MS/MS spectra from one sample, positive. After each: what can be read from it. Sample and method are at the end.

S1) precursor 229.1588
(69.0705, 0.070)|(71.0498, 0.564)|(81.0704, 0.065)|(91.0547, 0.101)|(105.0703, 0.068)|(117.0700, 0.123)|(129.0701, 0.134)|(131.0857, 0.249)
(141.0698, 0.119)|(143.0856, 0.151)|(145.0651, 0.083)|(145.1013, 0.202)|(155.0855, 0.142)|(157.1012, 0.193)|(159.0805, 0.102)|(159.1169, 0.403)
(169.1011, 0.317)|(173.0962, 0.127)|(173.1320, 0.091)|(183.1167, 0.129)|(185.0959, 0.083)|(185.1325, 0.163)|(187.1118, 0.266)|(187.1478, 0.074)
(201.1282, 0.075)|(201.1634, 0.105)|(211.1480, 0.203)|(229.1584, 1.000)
Composition C16H21O+; not identified further. Estimated probability 1.00. tR 11.0 min.
Peaks: 69.0705 = C5H9+; 71.0498 = C4H7O+; 81.0704 = C6H9+; 91.0547 = C7H7+; 105.0703 = C8H9+; 117.0700 = C9H9+; 129.0701 = C10H9+; 131.0857 = C10H11+; 141.0698 = C11H9+; 143.0856 = C11H11+; 145.0651 = C10H9O+; 145.1013 = C11H13+; 155.0855 = C12H11+; 157.1012 = C12H13+; 159.0805 = C11H11O+; 159.1169 = C12H15+; 169.1011 = C13H13+; 173.0962 = C12H13O+; 173.1320 = C13H17+; 183.1167 = C14H15+; 185.0959 = C13H13O+; 185.1325 = C14H17+; 187.1118 = C13H15O+; 187.1478 = C14H19+; 201.1282 = C14H17O+; 201.1634 = C15H21+; 211.1480 = C16H19+; 229.1584 = C16H21O+ precursor

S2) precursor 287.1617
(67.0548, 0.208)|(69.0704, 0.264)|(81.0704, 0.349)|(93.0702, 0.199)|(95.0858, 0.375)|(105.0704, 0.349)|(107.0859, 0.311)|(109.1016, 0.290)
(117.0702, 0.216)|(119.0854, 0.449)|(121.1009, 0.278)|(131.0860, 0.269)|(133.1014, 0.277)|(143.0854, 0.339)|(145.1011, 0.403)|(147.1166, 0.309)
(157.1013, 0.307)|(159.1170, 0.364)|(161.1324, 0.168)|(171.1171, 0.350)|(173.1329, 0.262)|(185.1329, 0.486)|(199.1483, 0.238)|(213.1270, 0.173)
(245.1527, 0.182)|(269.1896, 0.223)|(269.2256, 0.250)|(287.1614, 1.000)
Composition C16H24NaO3+; not identified further. Another ion of the same compound would help confirm this. Estimated probability 0.96. tR 11.0 min.
Peaks: 67.0548 = C5H7+; 69.0704 = C5H9+; 81.0704 = C6H9+; 93.0702 = C7H9+; 95.0858 = C7H11+; 105.0704 = C8H9+; 107.0859 = C8H11+; 109.1016 = C8H13+; 117.0702 = C9H9+; 119.0854 = C9H11+; 121.1009 = C9H13+; 131.0860 = C10H11+; 133.1014 = C10H13+; 143.0854 = C11H11+; 145.1011 = C11H13+; 147.1166 = C11H15+; 157.1013 = C12H13+; 159.1170 = C12H15+; 161.1324 = C12H17+; 171.1171 = C13H15+; 173.1329 = C13H17+; 185.1329 = C14H17+; 199.1483 = C15H19+; 213.1270 = C15H17O+; 245.1527 = C14H22NaO2+; 287.1614 = C16H24NaO3+ precursor

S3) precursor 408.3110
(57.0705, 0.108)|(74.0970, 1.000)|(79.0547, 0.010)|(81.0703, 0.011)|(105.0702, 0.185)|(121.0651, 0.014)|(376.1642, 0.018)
Composition C24H42NO4+; not identified further. Estimated probability 0.99. tR 11.0 min.
Peaks: 57.0705 = C4H9+; 74.0970 = C4H12N+; 105.0702 = C8H9+
Chance of each structure for C24H41NO4 [M+H]+: CCCCCC(O)C=CC1C2CC(OO2)C1CC=CCCCC(=O)NCCCC (in silico) 0.09; CCCCCC(O)C=CC1C(O)CC(=O)C1CC=CCCCC(=O)N(CC)CC (in silico) 0.05; not listed 0.86

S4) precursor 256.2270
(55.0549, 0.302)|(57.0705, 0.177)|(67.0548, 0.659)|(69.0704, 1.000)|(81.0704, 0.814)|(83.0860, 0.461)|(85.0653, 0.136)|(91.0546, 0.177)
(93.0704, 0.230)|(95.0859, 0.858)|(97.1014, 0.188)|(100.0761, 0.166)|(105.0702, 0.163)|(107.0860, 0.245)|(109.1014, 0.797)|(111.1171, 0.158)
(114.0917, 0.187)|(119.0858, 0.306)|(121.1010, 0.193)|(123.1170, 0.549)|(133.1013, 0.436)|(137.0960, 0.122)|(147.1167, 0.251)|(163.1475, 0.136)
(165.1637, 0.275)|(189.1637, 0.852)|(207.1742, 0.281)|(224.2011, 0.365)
Composition C15H30NO2+; not identified further. Estimated probability 1.00. tR 11.1 min.
Peaks: 55.0549 = C4H7+; 57.0705 = C4H9+; 67.0548 = C5H7+; 69.0704 = C5H9+; 81.0704 = C6H9+; 83.0860 = C6H11+; 85.0653 = C5H9O+; 91.0546 = C7H7+; 93.0704 = C7H9+; 95.0859 = C7H11+; 97.1014 = C7H13+; 100.0761 = C5H10NO+; 105.0702 = C8H9+; 107.0860 = C8H11+; 109.1014 = C8H13+; 111.1171 = C8H15+; 114.0917 = C6H12NO+; 119.0858 = C9H11+; 121.1010 = C9H13+; 123.1170 = C9H15+; 133.1013 = C10H13+; 137.0960 = C9H13O+; 165.1637 = C12H21+; 189.1637 = C14H21+; 207.1742 = C14H23O+; 224.2011 = C14H26NO+
Chance of each structure for C15H29NO2 [M+H]+: COC(=O)CCCCCCCC=CCCCCN (in silico) 0.19; not listed 0.81

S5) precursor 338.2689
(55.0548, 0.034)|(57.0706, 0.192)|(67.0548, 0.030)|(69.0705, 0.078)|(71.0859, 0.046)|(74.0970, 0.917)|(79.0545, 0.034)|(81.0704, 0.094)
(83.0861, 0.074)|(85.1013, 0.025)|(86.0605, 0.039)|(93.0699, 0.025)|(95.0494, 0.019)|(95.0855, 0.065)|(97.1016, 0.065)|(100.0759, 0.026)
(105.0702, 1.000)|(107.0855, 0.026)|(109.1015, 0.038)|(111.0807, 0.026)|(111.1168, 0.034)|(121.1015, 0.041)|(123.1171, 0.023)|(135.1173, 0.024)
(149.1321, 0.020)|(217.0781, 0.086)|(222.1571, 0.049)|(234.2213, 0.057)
Composition C20H36NO3+; not identified further. Estimated probability 0.99. tR 11.0 min.
Peaks: 57.0706 = C4H9+; 69.0705 = C5H9+; 71.0859 = C5H11+; 74.0970 = C4H12N+; 81.0704 = C6H9+; 83.0861 = C6H11+; 95.0855 = C7H11+; 97.1016 = C7H13+; 105.0702 = C8H9+; 121.1015 = C9H13+; 234.2213 = C16H28N+

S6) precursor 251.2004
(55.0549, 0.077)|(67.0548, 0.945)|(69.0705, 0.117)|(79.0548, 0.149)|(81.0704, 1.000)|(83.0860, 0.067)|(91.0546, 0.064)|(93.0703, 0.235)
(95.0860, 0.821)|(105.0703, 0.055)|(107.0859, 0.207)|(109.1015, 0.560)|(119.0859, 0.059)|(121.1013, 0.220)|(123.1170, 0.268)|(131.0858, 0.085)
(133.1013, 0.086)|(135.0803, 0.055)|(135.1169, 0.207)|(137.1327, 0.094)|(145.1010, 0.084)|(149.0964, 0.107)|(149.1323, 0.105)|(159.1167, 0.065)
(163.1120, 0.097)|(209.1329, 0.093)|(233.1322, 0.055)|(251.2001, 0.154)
Composition C16H27O2+; not identified further. Estimated probability 1.00. tR 11.1 min.
Peaks: 55.0549 = C4H7+; 67.0548 = C5H7+; 69.0705 = C5H9+; 79.0548 = C6H7+; 81.0704 = C6H9+; 83.0860 = C6H11+; 91.0546 = C7H7+; 93.0703 = C7H9+; 95.0860 = C7H11+; 105.0703 = C8H9+; 107.0859 = C8H11+; 109.1015 = C8H13+; 119.0859 = C9H11+; 121.1013 = C9H13+; 123.1170 = C9H15+; 131.0858 = C10H11+; 133.1013 = C10H13+; 135.0803 = C9H11O+; 135.1169 = C10H15+; 137.1327 = C10H17+; 149.0964 = C10H13O+; 149.1323 = C11H17+; 163.1120 = C11H15O+; 251.2001 = C16H27O2+ precursor

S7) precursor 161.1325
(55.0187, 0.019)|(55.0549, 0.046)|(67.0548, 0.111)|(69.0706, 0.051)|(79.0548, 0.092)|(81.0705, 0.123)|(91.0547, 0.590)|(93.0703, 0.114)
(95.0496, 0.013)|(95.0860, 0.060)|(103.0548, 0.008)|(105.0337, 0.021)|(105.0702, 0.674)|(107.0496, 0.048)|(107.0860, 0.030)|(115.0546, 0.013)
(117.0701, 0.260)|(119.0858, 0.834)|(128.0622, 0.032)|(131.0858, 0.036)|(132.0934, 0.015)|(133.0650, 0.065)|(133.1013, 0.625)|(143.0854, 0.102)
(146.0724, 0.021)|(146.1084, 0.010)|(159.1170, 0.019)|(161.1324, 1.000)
Composition C12H17+; not identified further. Estimated probability 0.99. Co-elutes with S2, which gives this ion as a fragment: possibly formed in the source. tR 11.0 min.
Peaks: 55.0549 = C4H7+; 67.0548 = C5H7+; 69.0706 = C5H9+; 79.0548 = C6H7+; 81.0705 = C6H9+; 91.0547 = C7H7+; 93.0703 = C7H9+; 95.0860 = C7H11+; 105.0702 = C8H9+; 117.0701 = C9H9+; 119.0858 = C9H11+; 131.0858 = C10H11+; 133.1013 = C10H13+; 161.1324 = C12H17+ precursor

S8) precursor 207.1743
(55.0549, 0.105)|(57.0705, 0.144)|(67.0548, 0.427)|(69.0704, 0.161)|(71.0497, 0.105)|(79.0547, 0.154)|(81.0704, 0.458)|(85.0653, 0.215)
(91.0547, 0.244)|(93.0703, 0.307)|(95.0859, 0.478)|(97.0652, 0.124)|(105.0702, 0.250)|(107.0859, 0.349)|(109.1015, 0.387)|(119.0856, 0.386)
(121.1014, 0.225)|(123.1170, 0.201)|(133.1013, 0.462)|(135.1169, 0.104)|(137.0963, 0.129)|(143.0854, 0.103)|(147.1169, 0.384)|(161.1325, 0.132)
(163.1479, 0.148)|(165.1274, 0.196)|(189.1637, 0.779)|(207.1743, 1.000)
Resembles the [M+H]+ spectrum of b-Caryophyllene oxide (C=C1CCC2OC2(C)CCC2C1CC2(C)C, m/z 221.1900); the precursor differs by -CH2. Formula C14H22O, [M+H]+. Most simply one CH2 fewer (demethylated form or lower homolog), position undetermined. The link is tentative. May be an in-source fragment of S4. tR 11.1 min.
Peaks: 55.0549 = C4H7+; 57.0705 = C4H9+; 67.0548 = C5H7+; 69.0704 = C5H9+; 71.0497 = C4H7O+; 79.0547 = C6H7+; 81.0704 = C6H9+; 85.0653 = C5H9O+; 91.0547 = C7H7+; 93.0703 = C7H9+; 95.0859 = C7H11+; 97.0652 = C6H9O+; 105.0702 = C8H9+; 107.0859 = C8H11+; 109.1015 = C8H13+; 119.0856 = C9H11+; 121.1014 = C9H13+; 123.1170 = C9H15+; 133.1013 = C10H13+; 135.1169 = C10H15+; 137.0963 = C9H13O+; 147.1169 = C11H15+; 161.1325 = C12H17+; 163.1479 = C12H19+; 165.1274 = C11H17O+; 189.1637 = C14H21+; 207.1743 = C14H23O+ precursor

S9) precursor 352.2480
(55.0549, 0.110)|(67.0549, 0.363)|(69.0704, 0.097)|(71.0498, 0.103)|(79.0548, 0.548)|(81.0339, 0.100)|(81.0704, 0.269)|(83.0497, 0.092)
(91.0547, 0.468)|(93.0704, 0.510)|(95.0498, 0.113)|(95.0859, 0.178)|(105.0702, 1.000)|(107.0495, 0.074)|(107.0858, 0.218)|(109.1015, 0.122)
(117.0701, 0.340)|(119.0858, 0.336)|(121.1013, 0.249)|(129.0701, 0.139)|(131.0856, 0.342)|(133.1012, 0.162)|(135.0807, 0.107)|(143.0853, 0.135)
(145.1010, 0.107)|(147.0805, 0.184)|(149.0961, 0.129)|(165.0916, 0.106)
C20H34NO4+; most likely C20H30O4 as [M+NH4]+. No structure assigned. Estimated probability 0.97. tR 11.1 min.
Peaks: 55.0549 = C4H7+; 67.0549 = C5H7+; 69.0704 = C5H9+; 71.0498 = C4H7O+; 79.0548 = C6H7+; 81.0339 = C5H5O+; 81.0704 = C6H9+; 83.0497 = C5H7O+; 91.0547 = C7H7+; 93.0704 = C7H9+; 95.0498 = C6H7O+; 95.0859 = C7H11+; 105.0702 = C8H9+; 107.0495 = C7H7O+; 107.0858 = C8H11+; 109.1015 = C8H13+; 117.0701 = C9H9+; 119.0858 = C9H11+; 121.1013 = C9H13+; 129.0701 = C10H9+; 131.0856 = C10H11+; 133.1012 = C10H13+; 135.0807 = C9H11O+; 143.0853 = C11H11+; 145.1010 = C11H13+; 147.0805 = C10H11O+; 149.0961 = C10H13O+; 165.0916 = C10H13O2+

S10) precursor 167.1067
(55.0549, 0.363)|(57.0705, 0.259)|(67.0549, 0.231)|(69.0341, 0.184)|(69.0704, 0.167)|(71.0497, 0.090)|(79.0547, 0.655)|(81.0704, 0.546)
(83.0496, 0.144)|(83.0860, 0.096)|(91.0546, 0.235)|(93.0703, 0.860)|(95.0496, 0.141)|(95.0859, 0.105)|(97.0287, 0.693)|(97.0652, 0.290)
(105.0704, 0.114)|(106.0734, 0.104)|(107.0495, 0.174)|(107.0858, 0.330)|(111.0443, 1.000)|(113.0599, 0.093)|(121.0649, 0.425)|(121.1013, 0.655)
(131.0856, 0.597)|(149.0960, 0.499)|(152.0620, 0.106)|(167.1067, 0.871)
Composition C10H15O2+; not identified further. Estimated probability 0.99. tR 11.1 min.
Peaks: 55.0549 = C4H7+; 57.0705 = C4H9+; 67.0549 = C5H7+; 69.0341 = C4H5O+; 69.0704 = C5H9+; 71.0497 = C4H7O+; 79.0547 = C6H7+; 81.0704 = C6H9+; 83.0496 = C5H7O+; 83.0860 = C6H11+; 91.0546 = C7H7+; 93.0703 = C7H9+; 95.0496 = C6H7O+; 95.0859 = C7H11+; 97.0287 = C5H5O2+; 97.0652 = C6H9O+; 105.0704 = C8H9+; 107.0495 = C7H7O+; 107.0858 = C8H11+; 111.0443 = C6H7O2+; 113.0599 = C6H9O2+; 121.0649 = C8H9O+; 121.1013 = C9H13+; 131.0856 = C10H11+; 149.0960 = C10H13O+; 167.1067 = C10H15O2+ precursor

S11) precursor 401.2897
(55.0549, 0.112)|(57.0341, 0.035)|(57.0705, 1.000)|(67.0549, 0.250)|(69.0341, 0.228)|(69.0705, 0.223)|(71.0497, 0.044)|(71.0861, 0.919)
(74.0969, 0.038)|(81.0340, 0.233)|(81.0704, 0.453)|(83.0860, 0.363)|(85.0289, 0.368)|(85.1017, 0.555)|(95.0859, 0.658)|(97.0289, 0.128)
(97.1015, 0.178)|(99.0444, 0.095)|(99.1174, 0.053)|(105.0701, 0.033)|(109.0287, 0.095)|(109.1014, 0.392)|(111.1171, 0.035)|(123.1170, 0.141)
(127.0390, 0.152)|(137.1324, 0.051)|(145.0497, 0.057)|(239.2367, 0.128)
Composition C22H41O6+; not identified further. Estimated probability 1.00. tR 11.1 min.
Peaks: 55.0549 = C4H7+; 57.0705 = C4H9+; 67.0549 = C5H7+; 69.0341 = C4H5O+; 69.0705 = C5H9+; 71.0497 = C4H7O+; 71.0861 = C5H11+; 81.0340 = C5H5O+; 81.0704 = C6H9+; 83.0860 = C6H11+; 85.0289 = C4H5O2+; 85.1017 = C6H13+; 95.0859 = C7H11+; 97.0289 = C5H5O2+; 97.1015 = C7H13+; 99.0444 = C5H7O2+; 99.1174 = C7H15+; 109.0287 = C6H5O2+; 109.1014 = C8H13+; 123.1170 = C9H15+; 127.0390 = C6H7O3+; 137.1324 = C10H17+; 145.0497 = C6H9O4+; 239.2367 = C16H31O+

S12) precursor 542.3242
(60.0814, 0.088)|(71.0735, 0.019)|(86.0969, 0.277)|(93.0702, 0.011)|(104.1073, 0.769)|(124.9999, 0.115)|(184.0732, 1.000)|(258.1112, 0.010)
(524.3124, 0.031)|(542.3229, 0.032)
Lipid: LPC 20:5 (C28H48NO7P, [M+H]+). Double-bond position and branching are not determined. tR 10.9 min.
Peaks: 60.0814 = C3H10N+; 86.0969 = C5H12N+; 104.1073 = C5H14NO+; 124.9999 = C2H6O4P+; 184.0732 = C5H15NO4P+; 542.3229 = C28H49NO7P+ precursor

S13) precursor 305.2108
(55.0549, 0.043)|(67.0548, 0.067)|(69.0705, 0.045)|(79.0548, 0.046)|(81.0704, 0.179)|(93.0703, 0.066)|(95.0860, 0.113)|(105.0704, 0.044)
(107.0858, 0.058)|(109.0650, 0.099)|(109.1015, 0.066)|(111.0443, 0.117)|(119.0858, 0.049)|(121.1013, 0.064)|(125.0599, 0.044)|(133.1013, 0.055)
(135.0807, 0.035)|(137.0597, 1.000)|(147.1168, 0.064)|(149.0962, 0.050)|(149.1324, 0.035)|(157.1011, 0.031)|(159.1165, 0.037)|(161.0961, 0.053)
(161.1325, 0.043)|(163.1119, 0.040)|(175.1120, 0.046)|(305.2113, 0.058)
Composition C19H29O3+; not identified further. Estimated probability 0.98. tR 11.1 min.
Peaks: 55.0549 = C4H7+; 67.0548 = C5H7+; 69.0705 = C5H9+; 79.0548 = C6H7+; 81.0704 = C6H9+; 93.0703 = C7H9+; 95.0860 = C7H11+; 105.0704 = C8H9+; 107.0858 = C8H11+; 109.0650 = C7H9O+; 109.1015 = C8H13+; 111.0443 = C6H7O2+; 119.0858 = C9H11+; 121.1013 = C9H13+; 125.0599 = C7H9O2+; 133.1013 = C10H13+; 137.0597 = C8H9O2+; 147.1168 = C11H15+; 149.0962 = C10H13O+; 161.0961 = C11H13O+; 161.1325 = C12H17+; 163.1119 = C11H15O+; 175.1120 = C12H15O+; 305.2113 = C19H29O3+ precursor

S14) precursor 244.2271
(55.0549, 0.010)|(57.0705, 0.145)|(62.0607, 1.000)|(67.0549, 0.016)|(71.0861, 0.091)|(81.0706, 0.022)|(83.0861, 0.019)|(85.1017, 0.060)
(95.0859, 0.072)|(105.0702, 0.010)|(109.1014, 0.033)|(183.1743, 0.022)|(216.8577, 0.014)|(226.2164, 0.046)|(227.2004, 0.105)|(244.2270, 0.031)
N-lauroylethanolamine, C14H29NO2, [M+H]+, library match (level 2). SMILES CCCCCCCCCCCC(=O)NCCO The spectrum does not place double bonds or branches. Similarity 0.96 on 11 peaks. tR 11.1 min.
Peaks: 55.0549 = C4H7+; 57.0705 = C4H9+; 62.0607 = C2H8NO+; 67.0549 = C5H7+; 71.0861 = C5H11+; 81.0706 = C6H9+; 95.0859 = C7H11+; 109.1014 = C8H13+; 183.1743 = C12H23O+; 226.2164 = C14H28NO+; 227.2004 = C14H27O2+; 244.2270 = C14H30NO2+ precursor

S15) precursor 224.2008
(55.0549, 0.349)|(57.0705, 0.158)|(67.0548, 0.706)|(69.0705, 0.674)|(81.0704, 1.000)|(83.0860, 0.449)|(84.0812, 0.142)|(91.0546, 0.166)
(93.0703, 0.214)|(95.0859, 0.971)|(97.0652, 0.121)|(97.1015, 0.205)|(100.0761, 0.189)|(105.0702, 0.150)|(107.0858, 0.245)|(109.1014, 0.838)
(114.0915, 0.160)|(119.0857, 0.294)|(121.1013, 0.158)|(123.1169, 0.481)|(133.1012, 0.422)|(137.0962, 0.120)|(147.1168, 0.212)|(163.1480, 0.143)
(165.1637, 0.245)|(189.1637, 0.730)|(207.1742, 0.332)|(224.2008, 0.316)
Composition C14H26NO+; not identified further. Estimated probability 0.98. tR 11.1 min.
Peaks: 55.0549 = C4H7+; 57.0705 = C4H9+; 67.0548 = C5H7+; 69.0705 = C5H9+; 81.0704 = C6H9+; 83.0860 = C6H11+; 84.0812 = C5H10N+; 91.0546 = C7H7+; 93.0703 = C7H9+; 95.0859 = C7H11+; 97.0652 = C6H9O+; 97.1015 = C7H13+; 100.0761 = C5H10NO+; 105.0702 = C8H9+; 107.0858 = C8H11+; 109.1014 = C8H13+; 114.0915 = C6H12NO+; 119.0857 = C9H11+; 121.1013 = C9H13+; 123.1169 = C9H15+; 137.0962 = C9H13O+; 147.1168 = C11H15+; 163.1480 = C12H19+; 165.1637 = C12H21+; 189.1637 = C14H21+; 207.1742 = C14H23O+; 224.2008 = C14H26NO+ precursor

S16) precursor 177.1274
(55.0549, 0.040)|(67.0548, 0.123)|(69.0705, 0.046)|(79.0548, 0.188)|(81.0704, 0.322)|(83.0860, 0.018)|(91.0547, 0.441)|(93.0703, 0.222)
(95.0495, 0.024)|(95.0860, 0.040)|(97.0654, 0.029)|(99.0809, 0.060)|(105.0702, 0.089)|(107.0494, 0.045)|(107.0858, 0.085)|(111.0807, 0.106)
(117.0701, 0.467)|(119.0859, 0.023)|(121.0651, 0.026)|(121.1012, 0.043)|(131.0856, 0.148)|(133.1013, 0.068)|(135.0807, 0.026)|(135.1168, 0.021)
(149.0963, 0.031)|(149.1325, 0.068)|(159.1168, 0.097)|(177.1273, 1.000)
Composition C12H17O+; not identified further. Estimated probability 1.00. tR 11.0 min.
Peaks: 55.0549 = C4H7+; 67.0548 = C5H7+; 69.0705 = C5H9+; 79.0548 = C6H7+; 81.0704 = C6H9+; 91.0547 = C7H7+; 93.0703 = C7H9+; 95.0495 = C6H7O+; 95.0860 = C7H11+; 97.0654 = C6H9O+; 99.0809 = C6H11O+; 105.0702 = C8H9+; 107.0494 = C7H7O+; 107.0858 = C8H11+; 111.0807 = C7H11O+; 117.0701 = C9H9+; 119.0859 = C9H11+; 121.0651 = C8H9O+; 121.1012 = C9H13+; 131.0856 = C10H11+; 133.1013 = C10H13+; 135.0807 = C9H11O+; 135.1168 = C10H15+; 149.0963 = C10H13O+; 149.1325 = C11H17+; 159.1168 = C12H15+; 177.1273 = C12H17O+ precursor

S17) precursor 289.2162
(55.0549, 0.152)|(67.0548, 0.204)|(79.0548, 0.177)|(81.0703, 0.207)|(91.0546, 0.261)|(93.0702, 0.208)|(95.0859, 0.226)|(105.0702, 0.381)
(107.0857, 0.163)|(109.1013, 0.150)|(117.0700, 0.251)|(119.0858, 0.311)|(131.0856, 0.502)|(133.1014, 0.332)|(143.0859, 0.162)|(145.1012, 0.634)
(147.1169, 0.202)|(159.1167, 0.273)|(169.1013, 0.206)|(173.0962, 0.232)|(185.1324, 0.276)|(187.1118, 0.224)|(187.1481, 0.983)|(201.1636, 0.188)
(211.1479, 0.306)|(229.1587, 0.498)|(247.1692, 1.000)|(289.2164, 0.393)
Composition C19H29O2+; not identified further. Estimated probability 1.00. tR 11.0 min.
Peaks: 55.0549 = C4H7+; 67.0548 = C5H7+; 79.0548 = C6H7+; 81.0703 = C6H9+; 91.0546 = C7H7+; 93.0702 = C7H9+; 95.0859 = C7H11+; 105.0702 = C8H9+; 107.0857 = C8H11+; 109.1013 = C8H13+; 117.0700 = C9H9+; 119.0858 = C9H11+; 131.0856 = C10H11+; 133.1014 = C10H13+; 143.0859 = C11H11+; 145.1012 = C11H13+; 147.1169 = C11H15+; 159.1167 = C12H15+; 173.0962 = C12H13O+; 185.1324 = C14H17+; 187.1118 = C13H15O+; 187.1481 = C14H19+; 201.1636 = C15H21+; 211.1479 = C16H19+; 229.1587 = C16H21O+; 247.1692 = C16H23O2+; 289.2164 = C19H29O2+ precursor

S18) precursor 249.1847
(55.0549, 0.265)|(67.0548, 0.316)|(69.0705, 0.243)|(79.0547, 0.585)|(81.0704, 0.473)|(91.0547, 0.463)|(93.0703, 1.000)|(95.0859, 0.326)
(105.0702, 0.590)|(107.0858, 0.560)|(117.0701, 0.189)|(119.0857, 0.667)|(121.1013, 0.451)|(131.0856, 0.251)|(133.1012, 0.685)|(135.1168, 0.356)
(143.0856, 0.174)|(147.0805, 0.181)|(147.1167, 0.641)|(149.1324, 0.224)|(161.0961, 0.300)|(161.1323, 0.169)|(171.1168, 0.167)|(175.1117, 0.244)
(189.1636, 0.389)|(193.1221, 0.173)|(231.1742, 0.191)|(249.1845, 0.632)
Composition C16H25O2+; not identified further. Estimated probability 1.00. tR 10.9 min.
Peaks: 55.0549 = C4H7+; 67.0548 = C5H7+; 69.0705 = C5H9+; 79.0547 = C6H7+; 81.0704 = C6H9+; 91.0547 = C7H7+; 93.0703 = C7H9+; 95.0859 = C7H11+; 105.0702 = C8H9+; 107.0858 = C8H11+; 117.0701 = C9H9+; 119.0857 = C9H11+; 121.1013 = C9H13+; 131.0856 = C10H11+; 133.1012 = C10H13+; 135.1168 = C10H15+; 147.0805 = C10H11O+; 147.1167 = C11H15+; 149.1324 = C11H17+; 161.0961 = C11H13O+; 161.1323 = C12H17+; 171.1168 = C13H15+; 175.1117 = C12H15O+; 189.1636 = C14H21+; 193.1221 = C12H17O2+; 231.1742 = C16H23O+; 249.1845 = C16H25O2+ precursor

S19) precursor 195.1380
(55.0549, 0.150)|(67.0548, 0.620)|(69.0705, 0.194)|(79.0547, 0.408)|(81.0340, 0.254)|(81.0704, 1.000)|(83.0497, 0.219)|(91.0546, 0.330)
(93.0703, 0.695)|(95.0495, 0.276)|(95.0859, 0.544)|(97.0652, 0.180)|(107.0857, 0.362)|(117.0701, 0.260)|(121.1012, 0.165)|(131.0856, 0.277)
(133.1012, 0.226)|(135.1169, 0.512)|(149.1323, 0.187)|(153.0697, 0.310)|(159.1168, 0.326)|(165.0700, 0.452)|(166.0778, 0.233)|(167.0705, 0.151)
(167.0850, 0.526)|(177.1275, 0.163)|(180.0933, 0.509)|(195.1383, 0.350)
Composition C12H19O2+; not identified further. Estimated probability 1.00. tR 11.1 min.
Peaks: 55.0549 = C4H7+; 67.0548 = C5H7+; 69.0705 = C5H9+; 79.0547 = C6H7+; 81.0340 = C5H5O+; 81.0704 = C6H9+; 83.0497 = C5H7O+; 91.0546 = C7H7+; 93.0703 = C7H9+; 95.0495 = C6H7O+; 95.0859 = C7H11+; 97.0652 = C6H9O+; 107.0857 = C8H11+; 117.0701 = C9H9+; 121.1012 = C9H13+; 131.0856 = C10H11+; 133.1012 = C10H13+; 135.1169 = C10H15+; 149.1323 = C11H17+; 159.1168 = C12H15+; 177.1275 = C12H17O+; 195.1383 = C12H19O2+ precursor

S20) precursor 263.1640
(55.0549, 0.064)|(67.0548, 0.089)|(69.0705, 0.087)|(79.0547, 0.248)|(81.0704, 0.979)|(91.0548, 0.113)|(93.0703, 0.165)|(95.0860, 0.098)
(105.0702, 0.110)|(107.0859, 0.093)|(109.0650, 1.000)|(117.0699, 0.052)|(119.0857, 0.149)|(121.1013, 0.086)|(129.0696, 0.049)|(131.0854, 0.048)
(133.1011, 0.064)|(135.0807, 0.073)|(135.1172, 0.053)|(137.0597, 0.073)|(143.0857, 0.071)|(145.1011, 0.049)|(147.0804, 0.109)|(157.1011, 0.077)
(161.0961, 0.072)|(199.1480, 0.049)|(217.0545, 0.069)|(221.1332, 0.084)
Composition C16H23O3+; not identified further. Estimated probability 1.00. tR 10.9 min.
Peaks: 55.0549 = C4H7+; 67.0548 = C5H7+; 69.0705 = C5H9+; 79.0547 = C6H7+; 81.0704 = C6H9+; 91.0548 = C7H7+; 93.0703 = C7H9+; 95.0860 = C7H11+; 105.0702 = C8H9+; 107.0859 = C8H11+; 109.0650 = C7H9O+; 117.0699 = C9H9+; 119.0857 = C9H11+; 121.1013 = C9H13+; 129.0696 = C10H9+; 131.0854 = C10H11+; 133.1011 = C10H13+; 135.0807 = C9H11O+; 135.1172 = C10H15+; 137.0597 = C8H9O2+; 143.0857 = C11H11+; 145.1011 = C11H13+; 147.0804 = C10H11O+; 157.1011 = C12H13+; 161.0961 = C11H13O+; 199.1480 = C15H19+

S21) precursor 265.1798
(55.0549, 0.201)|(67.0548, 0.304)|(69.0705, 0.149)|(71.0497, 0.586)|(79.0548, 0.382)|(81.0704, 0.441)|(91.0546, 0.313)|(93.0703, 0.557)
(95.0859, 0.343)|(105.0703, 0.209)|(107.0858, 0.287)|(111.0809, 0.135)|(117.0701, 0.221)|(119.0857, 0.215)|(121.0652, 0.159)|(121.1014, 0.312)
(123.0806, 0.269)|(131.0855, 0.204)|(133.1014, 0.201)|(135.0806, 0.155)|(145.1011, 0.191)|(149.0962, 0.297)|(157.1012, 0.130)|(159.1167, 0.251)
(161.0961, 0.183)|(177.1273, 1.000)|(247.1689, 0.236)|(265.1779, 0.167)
Composition C16H25O3+; not identified further. Estimated probability 1.00. tR 11.0 min.
Peaks: 55.0549 = C4H7+; 67.0548 = C5H7+; 69.0705 = C5H9+; 71.0497 = C4H7O+; 79.0548 = C6H7+; 81.0704 = C6H9+; 91.0546 = C7H7+; 93.0703 = C7H9+; 95.0859 = C7H11+; 105.0703 = C8H9+; 107.0858 = C8H11+; 111.0809 = C7H11O+; 117.0701 = C9H9+; 119.0857 = C9H11+; 121.0652 = C8H9O+; 121.1014 = C9H13+; 123.0806 = C8H11O+; 131.0855 = C10H11+; 133.1014 = C10H13+; 135.0806 = C9H11O+; 145.1011 = C11H13+; 149.0962 = C10H13O+; 159.1167 = C12H15+; 161.0961 = C11H13O+; 177.1273 = C12H17O+; 247.1689 = C16H23O2+; 265.1779 = C16H25O3+ precursor

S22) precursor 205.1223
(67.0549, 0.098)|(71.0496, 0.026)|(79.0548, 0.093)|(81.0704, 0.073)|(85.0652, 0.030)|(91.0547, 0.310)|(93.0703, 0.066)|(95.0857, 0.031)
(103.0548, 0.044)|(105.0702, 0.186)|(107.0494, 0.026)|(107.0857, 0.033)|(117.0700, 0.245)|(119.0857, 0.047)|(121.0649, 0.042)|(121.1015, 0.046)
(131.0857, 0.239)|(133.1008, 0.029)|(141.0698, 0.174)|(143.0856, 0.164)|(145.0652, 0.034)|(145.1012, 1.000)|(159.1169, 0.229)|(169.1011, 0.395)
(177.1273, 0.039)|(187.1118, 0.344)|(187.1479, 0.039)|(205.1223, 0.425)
Composition C13H17O2+; not identified further. Estimated probability 0.99. tR 11.1 min.
Peaks: 67.0549 = C5H7+; 79.0548 = C6H7+; 81.0704 = C6H9+; 91.0547 = C7H7+; 93.0703 = C7H9+; 103.0548 = C8H7+; 105.0702 = C8H9+; 117.0700 = C9H9+; 119.0857 = C9H11+; 121.0649 = C8H9O+; 121.1015 = C9H13+; 131.0857 = C10H11+; 141.0698 = C11H9+; 143.0856 = C11H11+; 145.1012 = C11H13+; 159.1169 = C12H15+; 169.1011 = C13H13+; 187.1118 = C13H15O+; 205.1223 = C13H17O2+ precursor

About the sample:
Organism or sample type: Rivularia sp.
Instrument: Q Exactive HF
Material: cyanobacterial biofilm crude extract
Title: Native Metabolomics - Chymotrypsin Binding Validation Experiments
Tags: Native Metabolomics, Protease Binder, Protein-Metabolite Interaction
